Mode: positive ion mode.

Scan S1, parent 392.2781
strong (>30%): 109.101 [C8H13+] 149.023 [C8H5O3+] 329.210 [C21H29O3+ (C2H9NO lost)]
medium (5-30%): 57.070 [C4H9+] 71.085 [C5H11+] 150.026 311.199 [C21H27O2+ (C2H11NO2 lost)] 330.213 336.003 345.016
-> Likely formula C23H34O4 ([M+NH4]+, ion C23H38NO4+). Class: Prenol lipids. RT = 315 s

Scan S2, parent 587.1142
strong (>30%): 294.049 [C15H11NaO5+•] 543.125 [C28H24NaO10+ (CO2 lost)] 587.115 [C29H24NaO12+ (precursor)]
medium (5-30%): 265.046 [C14H10NaO4+] 293.041 [C15H10NaO5+] 367.099 525.115 [C28H22NaO9+ (CH2O3 lost)] 551.095 569.104 [C29H22NaO11+ (H2O lost)] 570.105
-> Likely formula C29H24O12 ([M+Na]+, ion C29H24NaO12+). RT = 311 s

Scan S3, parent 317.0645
strong (>30%): 275.054 [C14H11O6+ (C2H2O lost)] 317.063 [C16H13O7+ (precursor)]
medium (5-30%): 272.080 276.057
weak (<5%): 290.090 295.096
-> Composition C16H13O7+; not identified further. RT = 311 s

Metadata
Source: Alternaria
MS platform: Q Exactive
Study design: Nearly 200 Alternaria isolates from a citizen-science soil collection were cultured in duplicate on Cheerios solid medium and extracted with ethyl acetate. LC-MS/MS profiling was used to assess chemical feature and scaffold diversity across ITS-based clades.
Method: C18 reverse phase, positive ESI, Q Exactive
Time: 3 weeks
Material: fungal culture extract
Extract: ethyl acetate
Project: Chemical and Genetic Fungal Diversity
MassIVE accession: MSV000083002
